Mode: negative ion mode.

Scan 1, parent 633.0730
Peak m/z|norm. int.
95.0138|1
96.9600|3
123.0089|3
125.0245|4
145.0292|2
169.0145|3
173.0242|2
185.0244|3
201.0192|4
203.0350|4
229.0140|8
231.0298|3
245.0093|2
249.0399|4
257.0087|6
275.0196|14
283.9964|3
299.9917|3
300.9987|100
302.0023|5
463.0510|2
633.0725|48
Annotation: C27H21O18-; most likely C27H22O18 as [M-H]-. No structure assigned. CE 27.5.
Peaks:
- 125.0245 = C6H5O3-
- 275.0196 = C13H7O7-
- 633.0725 = C27H21O18- precursor

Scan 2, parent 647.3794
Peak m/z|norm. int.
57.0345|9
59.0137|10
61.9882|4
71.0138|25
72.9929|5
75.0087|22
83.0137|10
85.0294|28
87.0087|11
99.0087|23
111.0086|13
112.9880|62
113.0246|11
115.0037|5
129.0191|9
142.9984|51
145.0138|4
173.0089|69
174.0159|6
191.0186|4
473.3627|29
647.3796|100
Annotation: Composition C36H55O10-; not identified further. CE 27.5.
Peaks:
- 57.0345 = C3H5O-
- 59.0137 = C2H3O2-
- 71.0138 = C3H3O2-
- 72.9929 = C2HO3-
- 75.0087 = C2H3O3-
- 83.0137 = C4H3O2-
- 85.0294 = C4H5O2-
- 87.0087 = C3H3O3-
- 99.0087 = C4H3O3-
- 111.0086 = C5H3O3-
- 112.9880 = C4HO4-
- 113.0246 = C5H5O3-
- 115.0037 = C4H3O4-
- 129.0191 = C5H5O4-
- 142.9984 = C5H3O5-
- 145.0138 = C5H5O5-
- 173.0089 = C6H5O6-
- 647.3796 = C36H55O10- precursor

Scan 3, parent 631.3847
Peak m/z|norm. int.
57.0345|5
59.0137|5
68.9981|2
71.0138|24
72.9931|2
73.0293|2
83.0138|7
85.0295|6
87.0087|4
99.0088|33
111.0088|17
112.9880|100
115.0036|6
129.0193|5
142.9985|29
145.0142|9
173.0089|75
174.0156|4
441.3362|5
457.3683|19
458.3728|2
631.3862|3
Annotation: C36H55O9-; most likely C36H56O9 as [M-H]-. No structure assigned. CE 27.5.
Peaks:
- 57.0345 = C3H5O-
- 59.0137 = C2H3O2-
- 71.0138 = C3H3O2-
- 83.0138 = C4H3O2-
- 85.0295 = C4H5O2-
- 99.0088 = C4H3O3-
- 111.0088 = C5H3O3-
- 112.9880 = C4HO4-
- 115.0036 = C4H3O4-
- 129.0193 = C5H5O4-
- 142.9985 = C5H3O5-
- 145.0142 = C5H5O5-
- 173.0089 = C6H5O6-
- 457.3683 = C30H49O3-
- 631.3862 = C36H55O9- precursor

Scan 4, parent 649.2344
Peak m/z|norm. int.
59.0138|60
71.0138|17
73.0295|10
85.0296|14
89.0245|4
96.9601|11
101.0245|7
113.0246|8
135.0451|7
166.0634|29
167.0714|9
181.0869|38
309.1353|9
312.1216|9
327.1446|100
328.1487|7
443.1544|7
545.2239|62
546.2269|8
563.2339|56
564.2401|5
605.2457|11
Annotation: C28H41O17-; most likely C28H42O17 as [M-H]-. No structure assigned. CE 27.5.
Peaks:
- 59.0138 = C2H3O2-
- 71.0138 = C3H3O2-
- 73.0295 = C3H5O2-
- 85.0296 = C4H5O2-
- 89.0245 = C3H5O3-
- 101.0245 = C4H5O3-
- 113.0246 = C5H5O3-
- 135.0451 = C8H7O2-
- 166.0634 = C9H10O3-•
- 167.0714 = C9H11O3-
- 181.0869 = C10H13O3-
- 309.1353 = C16H21O6-
- 327.1446 = C16H23O7-
- 545.2239 = C25H37O13-
- 563.2339 = C25H39O14-
- 605.2457 = C27H41O15-

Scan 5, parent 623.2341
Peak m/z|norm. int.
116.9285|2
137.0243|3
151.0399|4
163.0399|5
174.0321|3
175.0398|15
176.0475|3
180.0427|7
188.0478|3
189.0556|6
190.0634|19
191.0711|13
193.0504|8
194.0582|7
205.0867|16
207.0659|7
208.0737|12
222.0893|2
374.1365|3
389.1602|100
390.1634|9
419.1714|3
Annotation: C30H39O14-; most likely C30H40O14 as [M-H]-. No structure assigned. CE 27.5.
Peaks:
- 163.0399 = C9H7O3-
- 175.0398 = C10H7O3-
- 189.0556 = C11H9O3-
- 190.0634 = C11H10O3-•
- 191.0711 = C11H11O3-
- 193.0504 = C10H9O4-
- 205.0867 = C12H13O3-
- 207.0659 = C11H11O4-
- 208.0737 = C11H12O4-•
- 389.1602 = C21H25O7-

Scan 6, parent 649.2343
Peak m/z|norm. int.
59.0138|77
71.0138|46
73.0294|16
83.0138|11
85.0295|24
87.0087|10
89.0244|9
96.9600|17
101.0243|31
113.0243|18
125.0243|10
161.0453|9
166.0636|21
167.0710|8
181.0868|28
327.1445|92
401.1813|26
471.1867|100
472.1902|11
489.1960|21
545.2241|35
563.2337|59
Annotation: C28H41O17-; most likely C28H42O17 as [M-H]-. No structure assigned. CE 27.5.
Peaks:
- 59.0138 = C2H3O2-
- 71.0138 = C3H3O2-
- 73.0294 = C3H5O2-
- 83.0138 = C4H3O2-
- 85.0295 = C4H5O2-
- 87.0087 = C3H3O3-
- 89.0244 = C3H5O3-
- 101.0243 = C4H5O3-
- 113.0243 = C5H5O3-
- 125.0243 = C6H5O3-
- 161.0453 = C6H9O5-
- 166.0636 = C9H10O3-•
- 167.0710 = C9H11O3-
- 181.0868 = C10H13O3-
- 327.1445 = C16H23O7-
- 401.1813 = C19H29O9-
- 471.1867 = C22H31O11-
- 545.2241 = C25H37O13-
- 563.2337 = C25H39O14-

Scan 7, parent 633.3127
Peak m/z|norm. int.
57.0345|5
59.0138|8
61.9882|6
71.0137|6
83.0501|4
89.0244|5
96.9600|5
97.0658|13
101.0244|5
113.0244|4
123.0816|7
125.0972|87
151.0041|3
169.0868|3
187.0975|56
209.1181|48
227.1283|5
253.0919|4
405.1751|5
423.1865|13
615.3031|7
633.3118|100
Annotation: C30H49O14-; most likely C30H50O14 as [M-H]-. No structure assigned. CE 27.5.
Peaks:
- 57.0345 = C3H5O-
- 59.0138 = C2H3O2-
- 71.0137 = C3H3O2-
- 83.0501 = C5H7O-
- 89.0244 = C3H5O3-
- 97.0658 = C6H9O-
- 101.0244 = C4H5O3-
- 113.0244 = C5H5O3-
- 123.0816 = C8H11O-
- 125.0972 = C8H13O-
- 187.0975 = C9H15O4-
- 209.1181 = C12H17O3-
- 423.1865 = C18H31O11-
- 615.3031 = C30H47O13-
- 633.3118 = C30H49O14- precursor

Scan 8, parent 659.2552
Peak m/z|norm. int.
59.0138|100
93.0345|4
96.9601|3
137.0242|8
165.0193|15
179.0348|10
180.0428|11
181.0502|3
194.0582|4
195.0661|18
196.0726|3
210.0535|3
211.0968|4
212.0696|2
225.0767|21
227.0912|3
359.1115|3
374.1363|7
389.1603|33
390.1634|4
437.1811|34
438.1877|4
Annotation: C30H43O16-; most likely C28H40O14 as [M+CH3COO]-. No structure assigned. CE 27.5.
Candidates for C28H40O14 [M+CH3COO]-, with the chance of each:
- COc1cc(CCCO)cc(OC)c1OC(CO)C(O)c1cc(OC)c(OC2OC(CO)C(O)C(O)C2O)c(OC)c1 (in silico) 0.19
- none of these 0.81
Peaks:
- 59.0138 = C2H3O2-
- 93.0345 = C6H5O-
- 137.0242 = C7H5O3-
- 165.0193 = C8H5O4-
- 179.0348 = C9H7O4-
- 180.0428 = C9H8O4-•
- 195.0661 = C10H11O4-
- 225.0767 = C11H13O5-
- 389.1603 = C21H25O7-
- 437.1811 = C22H29O9-

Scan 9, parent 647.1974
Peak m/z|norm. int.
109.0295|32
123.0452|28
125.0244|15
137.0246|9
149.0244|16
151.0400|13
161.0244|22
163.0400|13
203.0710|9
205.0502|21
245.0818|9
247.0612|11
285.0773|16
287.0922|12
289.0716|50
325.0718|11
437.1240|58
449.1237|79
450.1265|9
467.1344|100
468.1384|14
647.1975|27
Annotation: C31H35O15-; most likely C31H36O15 as [M-H]-. No structure assigned. CE 27.5.
Peaks:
- 109.0295 = C6H5O2-
- 123.0452 = C7H7O2-
- 125.0244 = C6H5O3-
- 137.0246 = C7H5O3-
- 149.0244 = C8H5O3-
- 151.0400 = C8H7O3-
- 161.0244 = C9H5O3-
- 163.0400 = C9H7O3-
- 203.0710 = C12H11O3-
- 205.0502 = C11H9O4-
- 245.0818 = C14H13O4-
- 247.0612 = C13H11O5-
- 285.0773 = C16H13O5-
- 287.0922 = C16H15O5-
- 289.0716 = C15H13O6-
- 325.0718 = C18H13O6-
- 437.1240 = C24H21O8-
- 449.1237 = C25H21O8-
- 467.1344 = C25H23O9-
- 647.1975 = C31H35O15- precursor

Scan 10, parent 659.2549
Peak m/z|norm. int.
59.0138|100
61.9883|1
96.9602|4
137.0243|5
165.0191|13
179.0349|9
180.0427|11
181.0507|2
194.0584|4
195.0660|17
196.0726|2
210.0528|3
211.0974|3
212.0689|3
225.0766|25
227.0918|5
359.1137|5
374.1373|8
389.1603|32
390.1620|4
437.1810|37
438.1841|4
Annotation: C30H43O16-; most likely C28H40O14 as [M+CH3COO]-. No structure assigned. CE 27.5.
Candidates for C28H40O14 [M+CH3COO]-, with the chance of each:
- COc1cc(CCCO)cc(OC)c1OC(CO)C(O)c1cc(OC)c(OC2OC(CO)C(O)C(O)C2O)c(OC)c1 (in silico) 0.19
- none of these 0.81
Peaks:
- 59.0138 = C2H3O2-
- 137.0243 = C7H5O3-
- 165.0191 = C8H5O4-
- 179.0349 = C9H7O4-
- 180.0427 = C9H8O4-•
- 195.0660 = C10H11O4-
- 225.0766 = C11H13O5-
- 359.1137 = C19H19O7-
- 389.1603 = C21H25O7-
- 437.1810 = C22H29O9-

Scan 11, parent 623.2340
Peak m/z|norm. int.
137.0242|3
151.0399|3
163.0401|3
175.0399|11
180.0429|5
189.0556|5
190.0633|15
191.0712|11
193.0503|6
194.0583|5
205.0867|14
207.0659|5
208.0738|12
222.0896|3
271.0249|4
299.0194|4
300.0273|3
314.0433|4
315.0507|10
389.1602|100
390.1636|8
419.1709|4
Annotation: C30H39O14-; most likely C30H40O14 as [M-H]-. No structure assigned. CE 27.5.
Peaks:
- 175.0399 = C10H7O3-
- 189.0556 = C11H9O3-
- 190.0633 = C11H10O3-•
- 191.0712 = C11H11O3-
- 193.0503 = C10H9O4-
- 205.0867 = C12H13O3-
- 207.0659 = C11H11O4-
- 208.0738 = C11H12O4-•
- 315.0507 = C16H11O7-
- 389.1602 = C21H25O7-

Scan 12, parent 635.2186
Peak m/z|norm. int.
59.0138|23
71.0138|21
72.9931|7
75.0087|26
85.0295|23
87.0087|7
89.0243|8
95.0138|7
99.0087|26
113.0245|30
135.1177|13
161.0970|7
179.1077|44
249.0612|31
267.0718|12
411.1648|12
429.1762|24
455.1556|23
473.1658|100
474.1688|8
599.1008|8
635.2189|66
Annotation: C27H39O17-; most likely C27H40O17 as [M-H]-. No structure assigned. CE 27.5.
Peaks:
- 59.0138 = C2H3O2-
- 71.0138 = C3H3O2-
- 72.9931 = C2HO3-
- 75.0087 = C2H3O3-
- 85.0295 = C4H5O2-
- 87.0087 = C3H3O3-
- 89.0243 = C3H5O3-
- 95.0138 = C5H3O2-
- 99.0087 = C4H3O3-
- 113.0245 = C5H5O3-
- 135.1177 = C10H15-
- 161.0970 = C11H13O-
- 179.1077 = C11H15O2-
- 249.0612 = C9H13O8-
- 267.0718 = C9H15O9-
- 429.1762 = C20H29O10-
- 455.1556 = C21H27O11-
- 473.1658 = C21H29O12-
- 635.2189 = C27H39O17- precursor

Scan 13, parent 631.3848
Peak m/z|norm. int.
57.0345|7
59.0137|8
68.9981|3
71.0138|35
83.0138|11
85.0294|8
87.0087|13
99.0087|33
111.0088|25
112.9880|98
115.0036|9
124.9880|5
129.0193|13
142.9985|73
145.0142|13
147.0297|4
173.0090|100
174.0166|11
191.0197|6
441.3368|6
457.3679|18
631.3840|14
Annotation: C36H55O9-; most likely C36H56O9 as [M-H]-. No structure assigned. CE 27.5.
Peaks:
- 57.0345 = C3H5O-
- 59.0137 = C2H3O2-
- 71.0138 = C3H3O2-
- 83.0138 = C4H3O2-
- 85.0294 = C4H5O2-
- 87.0087 = C3H3O3-
- 99.0087 = C4H3O3-
- 111.0088 = C5H3O3-
- 112.9880 = C4HO4-
- 115.0036 = C4H3O4-
- 129.0193 = C5H5O4-
- 142.9985 = C5H3O5-
- 145.0142 = C5H5O5-
- 173.0090 = C6H5O6-
- 174.0166 = C6H6O6-•
- 191.0197 = C6H7O7-
- 441.3368 = C29H45O3-
- 457.3679 = C30H49O3-
- 631.3840 = C36H55O9- precursor

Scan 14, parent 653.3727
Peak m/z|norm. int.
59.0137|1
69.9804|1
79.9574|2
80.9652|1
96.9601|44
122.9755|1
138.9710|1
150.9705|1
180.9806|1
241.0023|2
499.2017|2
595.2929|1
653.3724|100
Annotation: C35H57O9S-; most likely C35H58O9S as [M-H]-. No structure assigned. Class: Steroids and steroid derivatives. CE 27.5.
Peaks:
- 96.9601 = HO4S-
- 241.0023 = C6H9O8S-
- 499.2017 = C24H35O9S-
- 653.3724 = C35H57O9S- precursor

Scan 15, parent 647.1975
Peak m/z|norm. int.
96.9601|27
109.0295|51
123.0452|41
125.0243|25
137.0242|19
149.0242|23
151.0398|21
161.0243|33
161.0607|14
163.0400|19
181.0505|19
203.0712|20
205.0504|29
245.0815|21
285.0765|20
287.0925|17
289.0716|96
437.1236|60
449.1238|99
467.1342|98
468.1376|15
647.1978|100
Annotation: C31H35O15-; most likely C31H36O15 as [M-H]-. No structure assigned. CE 27.5.
Peaks:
- 109.0295 = C6H5O2-
- 123.0452 = C7H7O2-
- 125.0243 = C6H5O3-
- 137.0242 = C7H5O3-
- 149.0242 = C8H5O3-
- 151.0398 = C8H7O3-
- 161.0243 = C9H5O3-
- 161.0607 = C10H9O2-
- 163.0400 = C9H7O3-
- 181.0505 = C9H9O4-
- 203.0712 = C12H11O3-
- 205.0504 = C11H9O4-
- 285.0765 = C16H13O5-
- 287.0925 = C16H15O5-
- 289.0716 = C15H13O6-
- 437.1236 = C24H21O8-
- 449.1238 = C25H21O8-
- 467.1342 = C25H23O9-
- 647.1978 = C31H35O15- precursor

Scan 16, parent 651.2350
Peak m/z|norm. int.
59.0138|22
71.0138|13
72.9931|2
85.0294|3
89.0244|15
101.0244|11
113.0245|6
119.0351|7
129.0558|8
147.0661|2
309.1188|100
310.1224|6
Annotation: Composition C24H43O20-; not identified further. CE 27.5.
Peaks:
- 59.0138 = C2H3O2-
- 71.0138 = C3H3O2-
- 89.0244 = C3H5O3-
- 101.0244 = C4H5O3-
- 113.0245 = C5H5O3-
- 119.0351 = C4H7O4-
- 129.0558 = C6H9O3-
- 309.1188 = C12H21O9-

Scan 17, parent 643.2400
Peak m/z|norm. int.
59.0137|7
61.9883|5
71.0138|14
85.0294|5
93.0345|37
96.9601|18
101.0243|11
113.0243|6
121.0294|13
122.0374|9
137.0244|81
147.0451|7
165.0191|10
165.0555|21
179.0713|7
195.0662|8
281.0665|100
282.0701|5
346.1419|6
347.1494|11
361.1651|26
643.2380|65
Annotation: Composition C33H39O13-; not identified further. CE 27.5.
Peaks:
- 59.0137 = C2H3O2-
- 71.0138 = C3H3O2-
- 85.0294 = C4H5O2-
- 93.0345 = C6H5O-
- 101.0243 = C4H5O3-
- 113.0243 = C5H5O3-
- 121.0294 = C7H5O2-
- 137.0244 = C7H5O3-
- 147.0451 = C9H7O2-
- 165.0191 = C8H5O4-
- 165.0555 = C9H9O3-
- 179.0713 = C10H11O3-
- 195.0662 = C10H11O4-
- 281.0665 = C13H13O7-
- 347.1494 = C19H23O6-
- 361.1651 = C20H25O6-
- 643.2380 = C33H39O13- precursor

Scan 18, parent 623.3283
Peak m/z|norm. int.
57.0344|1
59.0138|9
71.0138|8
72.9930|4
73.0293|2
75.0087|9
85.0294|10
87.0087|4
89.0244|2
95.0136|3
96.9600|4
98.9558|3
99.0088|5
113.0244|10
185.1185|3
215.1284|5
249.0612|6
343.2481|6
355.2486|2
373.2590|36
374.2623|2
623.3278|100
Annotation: C29H51O14-; most likely C29H52O14 as [M-H]-. No structure assigned. CE 27.5.
Peaks:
- 57.0344 = C3H5O-
- 59.0138 = C2H3O2-
- 71.0138 = C3H3O2-
- 72.9930 = C2HO3-
- 73.0293 = C3H5O2-
- 75.0087 = C2H3O3-
- 85.0294 = C4H5O2-
- 87.0087 = C3H3O3-
- 89.0244 = C3H5O3-
- 95.0136 = C5H3O2-
- 99.0088 = C4H3O3-
- 113.0244 = C5H5O3-
- 185.1185 = C10H17O3-
- 215.1284 = C11H19O4-
- 249.0612 = C9H13O8-
- 355.2486 = C20H35O5-
- 373.2590 = C20H37O6-
- 623.3278 = C29H51O14- precursor

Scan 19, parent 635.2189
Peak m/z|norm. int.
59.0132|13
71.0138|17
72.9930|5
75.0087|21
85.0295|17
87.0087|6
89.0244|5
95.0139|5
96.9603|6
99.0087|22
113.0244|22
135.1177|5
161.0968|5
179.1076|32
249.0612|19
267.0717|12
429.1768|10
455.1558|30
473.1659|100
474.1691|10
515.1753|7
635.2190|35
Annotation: C27H39O17-; most likely C27H40O17 as [M-H]-. No structure assigned. CE 27.5.
Peaks:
- 59.0132 = C2H3O2-
- 71.0138 = C3H3O2-
- 72.9930 = C2HO3-
- 75.0087 = C2H3O3-
- 85.0295 = C4H5O2-
- 87.0087 = C3H3O3-
- 89.0244 = C3H5O3-
- 95.0139 = C5H3O2-
- 99.0087 = C4H3O3-
- 113.0244 = C5H5O3-
- 135.1177 = C10H15-
- 161.0968 = C11H13O-
- 179.1076 = C11H15O2-
- 249.0612 = C9H13O8-
- 429.1768 = C20H29O10-
- 455.1558 = C21H27O11-
- 473.1659 = C21H29O12-
- 635.2190 = C27H39O17- precursor

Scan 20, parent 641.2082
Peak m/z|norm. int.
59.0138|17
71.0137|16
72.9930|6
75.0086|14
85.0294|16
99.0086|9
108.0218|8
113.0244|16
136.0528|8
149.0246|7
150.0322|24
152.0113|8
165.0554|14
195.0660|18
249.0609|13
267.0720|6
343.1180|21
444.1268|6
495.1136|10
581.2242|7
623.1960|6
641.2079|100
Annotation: C29H37O16-; most likely C29H38O16 as [M-H]-. No structure assigned. CE 27.5.
Peaks:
- 59.0138 = C2H3O2-
- 71.0137 = C3H3O2-
- 72.9930 = C2HO3-
- 75.0086 = C2H3O3-
- 85.0294 = C4H5O2-
- 99.0086 = C4H3O3-
- 108.0218 = C6H4O2-•
- 113.0244 = C5H5O3-
- 136.0528 = C8H8O2-•
- 149.0246 = C8H5O3-
- 150.0322 = C8H6O3-•
- 152.0113 = C7H4O4-•
- 165.0554 = C9H9O3-
- 195.0660 = C10H11O4-
- 267.0720 = C9H15O9-
- 444.1268 = C19H24O12-•
- 495.1136 = C22H23O13-
- 641.2079 = C29H37O16- precursor

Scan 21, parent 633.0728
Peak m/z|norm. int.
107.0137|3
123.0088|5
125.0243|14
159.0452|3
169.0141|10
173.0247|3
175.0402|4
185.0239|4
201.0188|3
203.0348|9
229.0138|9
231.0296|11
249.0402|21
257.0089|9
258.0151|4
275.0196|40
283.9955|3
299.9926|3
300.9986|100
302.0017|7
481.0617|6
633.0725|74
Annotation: C27H21O18-; most likely C27H22O18 as [M-H]-. No structure assigned. CE 27.5.
Peaks:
- 125.0243 = C6H5O3-
- 169.0141 = C7H5O5-
- 175.0402 = C10H7O3-
- 203.0348 = C11H7O4-
- 231.0296 = C12H7O5-
- 249.0402 = C12H9O6-
- 275.0196 = C13H7O7-
- 481.0617 = C20H17O14-
- 633.0725 = C27H21O18- precursor

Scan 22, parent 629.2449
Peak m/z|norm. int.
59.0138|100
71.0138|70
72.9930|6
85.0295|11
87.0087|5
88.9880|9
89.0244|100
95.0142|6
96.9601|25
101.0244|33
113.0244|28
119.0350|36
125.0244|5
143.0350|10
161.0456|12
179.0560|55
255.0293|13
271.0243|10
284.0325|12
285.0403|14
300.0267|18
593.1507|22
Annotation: Composition C29H41O15-; not identified further. CE 27.5.
Peaks:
- 59.0138 = C2H3O2-
- 71.0138 = C3H3O2-
- 72.9930 = C2HO3-
- 85.0295 = C4H5O2-
- 87.0087 = C3H3O3-
- 88.9880 = C2HO4-
- 89.0244 = C3H5O3-
- 95.0142 = C5H3O2-
- 101.0244 = C4H5O3-
- 113.0244 = C5H5O3-
- 119.0350 = C4H7O4-
- 125.0244 = C6H5O3-
- 143.0350 = C6H7O4-
- 161.0456 = C6H9O5-
- 179.0560 = C6H11O6-
- 284.0325 = C15H8O6-•
- 285.0403 = C15H9O6-

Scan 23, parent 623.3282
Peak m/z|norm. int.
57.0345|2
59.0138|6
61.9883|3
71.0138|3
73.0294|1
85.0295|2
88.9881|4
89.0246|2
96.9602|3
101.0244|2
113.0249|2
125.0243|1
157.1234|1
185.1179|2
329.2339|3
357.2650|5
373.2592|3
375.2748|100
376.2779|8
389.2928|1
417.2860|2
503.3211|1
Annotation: Ion formula probably C29H51O14-. CE 27.5.
Peaks:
- 59.0138 = C2H3O2-
- 357.2650 = C20H37O5-
- 375.2748 = C20H39O6-

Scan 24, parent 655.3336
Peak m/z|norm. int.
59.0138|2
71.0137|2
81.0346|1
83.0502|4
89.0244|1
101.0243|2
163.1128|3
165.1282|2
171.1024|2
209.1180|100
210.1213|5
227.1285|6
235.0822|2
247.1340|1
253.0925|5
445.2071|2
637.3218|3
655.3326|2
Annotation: C33H51O13-; most likely C33H52O13 as [M-H]-. No structure assigned. CE 27.5.
Peaks:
- 209.1180 = C12H17O3-
- 227.1285 = C12H19O4-
- 253.0925 = C9H17O8-
- 655.3326 = C33H51O13- precursor

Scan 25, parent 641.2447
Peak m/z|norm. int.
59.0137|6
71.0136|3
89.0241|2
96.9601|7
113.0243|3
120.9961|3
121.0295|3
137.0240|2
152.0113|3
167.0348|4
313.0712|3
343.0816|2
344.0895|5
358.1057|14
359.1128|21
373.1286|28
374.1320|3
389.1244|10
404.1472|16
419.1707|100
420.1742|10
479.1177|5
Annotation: C30H41O15-; most likely C28H38O13 as [M+CH3COO]-. No structure assigned. CE 27.5.
Candidates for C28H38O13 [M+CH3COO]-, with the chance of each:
- Lyoniresinol 9'-glucoside, COc1cc(C2c3c(cc(OC)c(O)c3OC)CC(CO)C2COC2OC(CO)C(O)C(O)C2O)cc(OC)c1O 0.30
- COc1cc(C2c3cc(OC)c(OC4OC(CO)C(O)C(O)C4O)c(OC)c3CC(CO)C2CO)cc(OC)c1O 0.20
- Lyoniresinol 9-glucoside, COc1cc(C2c3c(cc(OC)c(O)c3OC)CC(COC3OC(CO)C(O)C(O)C3O)C2CO)cc(OC)c1O 0.06
- COc1cc2c(c(OC)c1O)C(c1cc(OC)c(OC3OC(CO)C(O)C(O)C3O)c(OC)c1)C(CO)C(CO)C2 (in silico) 0.03
- none of these 0.41
Peaks:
- 59.0137 = C2H3O2-
- 358.1057 = C19H18O7-•
- 389.1244 = C20H21O8-
- 404.1472 = C21H24O8-•
- 419.1707 = C22H27O8-

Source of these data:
Organism listed for the study: Camellia sinensis
Acquired on: Q Exactive
Title: Reference metabolome of Camellia sinensis, several tissues, redundant spectra removed
